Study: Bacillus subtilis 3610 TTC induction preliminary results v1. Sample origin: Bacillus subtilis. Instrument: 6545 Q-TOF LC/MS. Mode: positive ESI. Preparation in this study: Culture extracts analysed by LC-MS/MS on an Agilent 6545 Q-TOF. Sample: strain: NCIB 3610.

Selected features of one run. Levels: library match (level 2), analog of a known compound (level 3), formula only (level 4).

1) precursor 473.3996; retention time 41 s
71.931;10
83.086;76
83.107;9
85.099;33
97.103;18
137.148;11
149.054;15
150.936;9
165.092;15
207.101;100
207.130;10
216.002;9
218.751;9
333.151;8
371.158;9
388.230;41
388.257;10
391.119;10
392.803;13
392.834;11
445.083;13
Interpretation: alpha-TOCHOPHERYL ACETATE, CC(=O)Oc1c(C)c(C)c2c(c1C)CCC(C)(CCCC(C)CCCC(C)CCCC(C)C)O2 or a close isomer (C31H52O3, [M+H]+). Likely class: Prenol lipids. (p = 0.99).
Fragment ions: 83.086 C6H11+ | 165.092 C10H13O2+ | 207.101 C12H15O3+
Possible structures for C31H52O3 [M+H]+ (probability): alpha-TOCHOPHERYL ACETATE, CC(=O)Oc1c(C)c(C)c2c(c1C)CCC(C)(CCCC(C)CCCC(C)CCCC(C)C)O2 (0.44) | CC(=O)Oc1c(C)c(C)c2c(c1C)CCC(C)(CCCCC(C)CCCC(C)CCC(C)C)O2 (0.10) | CCCCCCCCCCCCCCCCC1(C)CCc2c(C)c(OC(C)=O)c(C)c(C)c2O1 (0.08) | CCC(CCCC(C)CCCC(C)C)CCC1(C)CCc2c(C)c(OC(C)=O)c(C)c(C)c2O1 (0.05) | not listed (0.33)

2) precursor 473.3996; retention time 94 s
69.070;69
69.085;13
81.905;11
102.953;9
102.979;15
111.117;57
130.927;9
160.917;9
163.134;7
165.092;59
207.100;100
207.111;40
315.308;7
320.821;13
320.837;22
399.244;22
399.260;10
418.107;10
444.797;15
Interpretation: alpha-TOCHOPHERYL ACETATE, CC(=O)Oc1c(C)c(C)c2c(c1C)CCC(C)(CCCC(C)CCCC(C)CCCC(C)C)O2 or a close isomer (C31H52O3, [M+H]+). Likely class: Prenol lipids. (p = 1.00).
Fragment ions: 69.070 C5H9+ | 111.117 C8H15+ | 165.092 C10H13O2+ | 207.100 C12H15O3+
Possible structures for C31H52O3 [M+H]+ (probability): alpha-TOCHOPHERYL ACETATE, CC(=O)Oc1c(C)c(C)c2c(c1C)CCC(C)(CCCC(C)CCCC(C)CCCC(C)C)O2 (0.44) | CC(=O)Oc1c(C)c(C)c2c(c1C)CCC(C)(CCCCC(C)CCCC(C)CCC(C)C)O2 (0.13) | CCC(CCCC(C)CCCC(C)C)CCC1(C)CCc2c(C)c(OC(C)=O)c(C)c(C)c2O1 (0.05) | CCC(C)CCCC(C)CCCC(C)CCC1(C)CCc2c(C)c(OC(C)=O)c(C)c(C)c2O1 (0.03) | not listed (0.35)

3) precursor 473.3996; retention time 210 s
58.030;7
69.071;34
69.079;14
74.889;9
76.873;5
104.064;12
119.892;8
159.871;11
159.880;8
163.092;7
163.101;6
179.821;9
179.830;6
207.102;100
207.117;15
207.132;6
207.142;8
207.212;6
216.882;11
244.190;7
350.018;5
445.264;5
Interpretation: alpha-TOCHOPHERYL ACETATE, CC(=O)Oc1c(C)c(C)c2c(c1C)CCC(C)(CCCC(C)CCCC(C)CCCC(C)C)O2 or a close isomer (C31H52O3, [M+H]+). Likely class: Prenol lipids. (p = 0.97).
Fragment ions: 207.102 C12H15O3+ | 207.117 C16H15+
Possible structures for C31H52O3 [M+H]+ (probability): alpha-TOCHOPHERYL ACETATE, CC(=O)Oc1c(C)c(C)c2c(c1C)CCC(C)(CCCC(C)CCCC(C)CCCC(C)C)O2 (0.44) | CC(=O)Oc1c(C)c(C)c(O)c(CC=C(C)CCCC(C)CCCC(C)CCCC(C)C)c1C (in silico) (0.03) | not listed (0.53)

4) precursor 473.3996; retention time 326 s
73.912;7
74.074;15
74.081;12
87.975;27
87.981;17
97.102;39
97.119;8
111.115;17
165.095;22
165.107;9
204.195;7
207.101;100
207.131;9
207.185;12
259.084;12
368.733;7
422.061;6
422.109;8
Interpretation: alpha-TOCHOPHERYL ACETATE, CC(=O)Oc1c(C)c(C)c2c(c1C)CCC(C)(CCCC(C)CCCC(C)CCCC(C)C)O2 or a close isomer (C31H52O3, [M+H]+). Likely class: Prenol lipids. (p = 1.00).
Fragment ions: 97.102 C7H13+ | 207.101 C12H15O3+
Possible structures for C31H52O3 [M+H]+ (probability): alpha-TOCHOPHERYL ACETATE, CC(=O)Oc1c(C)c(C)c2c(c1C)CCC(C)(CCCC(C)CCCC(C)CCCC(C)C)O2 (0.44) | CC(=O)Oc1c(C)c(C)c2c(c1C)CCC(C)(CCCCC(C)CCCC(C)CCC(C)C)O2 (0.07) | CCCCCCCCCCCCCCCCC1(C)CCc2c(C)c(OC(C)=O)c(C)c(C)c2O1 (0.06) | CCC(CCCC(C)CCCC(C)C)CCC1(C)CCc2c(C)c(OC(C)=O)c(C)c(C)c2O1 (0.05) | CC(=O)Oc1c(C)c(C)c(O)c(CC=C(C)CCCC(C)CCCC(C)CCCC(C)C)c1C (in silico) (0.03) | not listed (0.35)

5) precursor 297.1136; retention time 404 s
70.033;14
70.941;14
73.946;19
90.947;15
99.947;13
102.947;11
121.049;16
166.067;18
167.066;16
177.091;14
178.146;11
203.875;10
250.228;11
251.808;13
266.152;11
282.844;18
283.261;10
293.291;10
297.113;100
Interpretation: No confident match or formula.

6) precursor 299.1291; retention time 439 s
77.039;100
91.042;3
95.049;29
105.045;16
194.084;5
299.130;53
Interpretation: [M]+ of Triphenyltetrazolium (C19H15N4); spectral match. c1ccc(-c2nn(-c3ccccc3)[n+](-c3ccccc3)n2)cc1. Class: Organoheterocyclic compounds > Azoles.
Fragment ions: 77.039 C6H5+ phenyl | 105.045 C6H5N2+ | 299.130 C19H15N4+ precursor

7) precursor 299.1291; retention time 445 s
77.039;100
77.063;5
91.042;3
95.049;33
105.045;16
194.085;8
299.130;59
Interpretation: C19H15N4, seen as [M]+. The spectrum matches Triphenyltetrazolium, c1ccc(-c2nn(-c3ccccc3)[n+](-c3ccccc3)n2)cc1 (MSI level 2). Regioisomers cannot be ruled out by MS2. Class: Organoheterocyclic compounds > Azoles.
Fragment ions: 77.039 C6H5+ phenyl | 105.045 C6H5N2+ | 299.130 C19H15N4+ precursor

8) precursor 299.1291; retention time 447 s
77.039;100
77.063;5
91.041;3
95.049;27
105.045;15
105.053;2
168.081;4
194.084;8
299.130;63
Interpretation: [M]+, C19H15N4, c1ccc(-c2nn(-c3ccccc3)[n+](-c3ccccc3)n2)cc1, Triphenyltetrazolium [level 2]. Belongs to Organoheterocyclic compounds / Azoles.
Fragment ions: 77.039 C6H5+ phenyl | 105.045 C6H5N2+ | 299.130 C19H15N4+ precursor

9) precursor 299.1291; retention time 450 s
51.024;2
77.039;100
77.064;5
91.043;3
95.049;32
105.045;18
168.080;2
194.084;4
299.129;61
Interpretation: Triphenyltetrazolium, C19H15N4, [M]+, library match (level 2). SMILES c1ccc(-c2nn(-c3ccccc3)[n+](-c3ccccc3)n2)cc1. Compound class: Azoles.
Fragment ions: 51.024 C4H3+ | 77.039 C6H5+ phenyl | 105.045 C6H5N2+ | 299.129 C19H15N4+ precursor

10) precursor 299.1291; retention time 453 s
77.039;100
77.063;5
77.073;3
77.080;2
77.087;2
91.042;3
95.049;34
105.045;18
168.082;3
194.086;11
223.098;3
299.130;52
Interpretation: C19H15N4, seen as [M]+. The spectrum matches Triphenyltetrazolium, c1ccc(-c2nn(-c3ccccc3)[n+](-c3ccccc3)n2)cc1 (MSI level 2).
Fragment ions: 77.039 C6H5+ phenyl | 105.045 C6H5N2+ | 299.130 C19H15N4+ precursor

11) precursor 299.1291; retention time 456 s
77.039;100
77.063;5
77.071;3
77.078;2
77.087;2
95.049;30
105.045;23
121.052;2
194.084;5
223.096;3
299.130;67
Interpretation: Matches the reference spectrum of Triphenyltetrazolium. Formula C19H15N4, ion [M]+, structure c1(-n2nc(-c3ccccc3)n[n+]2-c2ccccc2)ccccc1. Class: Organoheterocyclic compounds > Azoles.
Fragment ions: 77.039 C6H5+ phenyl | 105.045 C6H5N2+ | 299.130 C19H15N4+ precursor

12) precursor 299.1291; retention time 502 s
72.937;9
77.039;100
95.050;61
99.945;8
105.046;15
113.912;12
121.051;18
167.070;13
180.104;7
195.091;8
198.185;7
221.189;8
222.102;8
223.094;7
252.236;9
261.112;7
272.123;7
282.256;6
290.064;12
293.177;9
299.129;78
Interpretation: Composition C19H15N4+; not identified further. Likely class: Azoles. (p = 1.00).
Fragment ions: 77.039 C6H5+ | 105.046 C6H5N2+ | 121.051 C5H5N4+ | 195.091 C13H11N2+ | 222.102 C14H12N3+ | 261.112 C16H13N4+ | 299.129 C19H15N4+ precursor

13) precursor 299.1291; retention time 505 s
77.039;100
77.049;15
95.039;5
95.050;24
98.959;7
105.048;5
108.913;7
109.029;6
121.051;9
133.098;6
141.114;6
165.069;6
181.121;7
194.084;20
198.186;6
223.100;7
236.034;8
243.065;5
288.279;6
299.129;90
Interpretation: Composition C19H15N4+; not identified further. Likely class: Azoles. (p = 1.00).
Fragment ions: 77.039 C6H5+ | 121.051 C5H5N4+ | 194.084 C13H10N2+• | 299.129 C19H15N4+ precursor

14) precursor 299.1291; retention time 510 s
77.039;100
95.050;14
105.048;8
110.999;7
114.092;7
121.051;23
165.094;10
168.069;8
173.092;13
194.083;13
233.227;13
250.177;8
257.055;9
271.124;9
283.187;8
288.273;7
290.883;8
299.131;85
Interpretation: Composition C19H15N4+; not identified further. Likely class: Azoles. (p = 1.00).
Fragment ions: 77.039 C6H5+ | 121.051 C5H5N4+ | 194.083 C13H10N2+• | 299.131 C19H15N4+ precursor

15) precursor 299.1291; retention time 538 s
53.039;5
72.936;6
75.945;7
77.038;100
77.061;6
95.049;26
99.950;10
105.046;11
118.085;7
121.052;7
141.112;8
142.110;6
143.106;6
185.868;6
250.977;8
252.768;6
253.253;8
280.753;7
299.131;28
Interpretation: Composition C19H15N4+; not identified further. Likely class: Azoles. (p = 0.97).
Fragment ions: 53.039 C4H5+ | 77.038 C6H5+ | 299.131 C19H15N4+ precursor

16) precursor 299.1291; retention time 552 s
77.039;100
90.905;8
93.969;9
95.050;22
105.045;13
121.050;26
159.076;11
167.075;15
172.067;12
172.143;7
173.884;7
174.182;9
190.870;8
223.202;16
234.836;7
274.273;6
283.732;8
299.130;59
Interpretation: Composition C19H15N4+; not identified further. Likely class: Azoles. (p = 1.00).
Fragment ions: 77.039 C6H5+ | 105.045 C6H5N2+ | 121.050 C5H5N4+ | 299.130 C19H15N4+ precursor

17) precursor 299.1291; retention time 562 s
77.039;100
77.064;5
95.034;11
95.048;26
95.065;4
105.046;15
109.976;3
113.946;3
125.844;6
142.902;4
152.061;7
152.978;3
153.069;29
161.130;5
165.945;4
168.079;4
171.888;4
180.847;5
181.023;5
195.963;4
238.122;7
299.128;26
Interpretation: Composition C19H15N4+; not identified further. Likely class: Azoles. (p = 1.00).
Fragment ions: 77.039 C6H5+ | 95.048 C4H5N3+• | 153.069 C12H9+ | 299.128 C19H15N4+ precursor

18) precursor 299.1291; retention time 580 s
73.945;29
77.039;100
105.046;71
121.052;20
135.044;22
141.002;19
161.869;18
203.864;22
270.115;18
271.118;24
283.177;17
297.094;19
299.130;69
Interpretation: Composition C19H15N4+; not identified further. Likely class: Azoles. (p = 1.00).
Fragment ions: 77.039 C6H5+ | 105.046 C6H5N2+ | 121.052 C5H5N4+ | 299.130 C19H15N4+ precursor

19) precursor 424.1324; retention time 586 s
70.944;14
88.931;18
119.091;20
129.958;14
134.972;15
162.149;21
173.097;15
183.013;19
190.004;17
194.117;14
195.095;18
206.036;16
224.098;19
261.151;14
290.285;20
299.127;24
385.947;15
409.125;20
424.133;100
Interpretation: Unknown.

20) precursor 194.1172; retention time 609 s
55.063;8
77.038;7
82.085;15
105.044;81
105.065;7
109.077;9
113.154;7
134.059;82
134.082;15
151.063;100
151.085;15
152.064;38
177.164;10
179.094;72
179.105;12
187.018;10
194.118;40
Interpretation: Likely formula C11H15NO2 ([M+H]+, ion C11H16NO2+). (p = 0.91).
Fragment ions: 77.038 C6H5+ | 134.059 C8H8NO+ | 151.063 C8H9NO2+• | 179.094 C10H13NO2+• | 194.118 C11H16NO2+ precursor
Possible structures for C11H15NO2 [M+H]+ (probability): Ethyl 4-(dimethylamino)benzoate, CCOC(=O)c1ccc(N(C)C)cc1 (0.43) | m-Cumenyl methylcarbamate, CNC(=O)Oc1cccc(C(C)C)c1 (0.07) | not listed (0.50)

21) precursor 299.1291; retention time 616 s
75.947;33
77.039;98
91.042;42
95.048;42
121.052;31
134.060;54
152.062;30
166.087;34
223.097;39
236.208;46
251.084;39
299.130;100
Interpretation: Composition C19H15N4+; not identified further. Likely class: Azoles. (p = 0.95).
Fragment ions: 77.039 C6H5+ | 91.042 C6H5N+• | 95.048 C4H5N3+• | 152.062 C12H8+• | 223.097 C13H11N4+ | 299.130 C19H15N4+ precursor

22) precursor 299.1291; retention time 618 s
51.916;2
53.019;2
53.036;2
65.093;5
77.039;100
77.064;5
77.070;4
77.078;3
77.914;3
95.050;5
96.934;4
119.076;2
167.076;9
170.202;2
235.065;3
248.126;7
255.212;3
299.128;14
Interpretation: Composition C19H15N4+; not identified further. (p = 0.95).
Fragment ions: 77.039 C6H5+ | 299.128 C19H15N4+ precursor

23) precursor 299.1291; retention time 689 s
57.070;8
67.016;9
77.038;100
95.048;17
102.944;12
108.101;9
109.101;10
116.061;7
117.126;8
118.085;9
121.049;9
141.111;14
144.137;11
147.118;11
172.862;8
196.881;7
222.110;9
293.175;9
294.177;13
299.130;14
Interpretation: Composition C19H15N4+; not identified further. Likely class: Azoles. (p = 1.00).
Fragment ions: 77.038 C6H5+ | 95.048 C4H5N3+• | 299.130 C19H15N4+ precursor

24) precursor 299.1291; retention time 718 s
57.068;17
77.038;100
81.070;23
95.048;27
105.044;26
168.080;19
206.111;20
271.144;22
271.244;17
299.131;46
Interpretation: Best structure, with high confidence: Triphenyltetrazolium, c1ccc(-c2nn(-c3ccccc3)[n+](-c3ccccc3)n2)cc1 (C19H15N4, [M]+). (p = 0.98).
Fragment ions: 77.038 C6H5+ phenyl | 95.048 C4H5N3+• | 105.044 C6H5N2+ | 168.080 C12H10N+ | 299.131 C19H15N4+ precursor
Possible structures for C19H15N4 [M]+ (probability): Triphenyltetrazolium, c1ccc(-c2nn(-c3ccccc3)[n+](-c3ccccc3)n2)cc1 (0.98) | not listed (0.02)

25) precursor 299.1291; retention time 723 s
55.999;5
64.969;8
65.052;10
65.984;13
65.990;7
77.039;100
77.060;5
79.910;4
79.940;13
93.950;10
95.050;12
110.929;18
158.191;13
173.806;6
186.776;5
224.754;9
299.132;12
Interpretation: Composition C19H15N4+; not identified further. Likely class: Azoles. (p = 1.00).
Fragment ions: 77.039 C6H5+ | 299.132 C19H15N4+ precursor
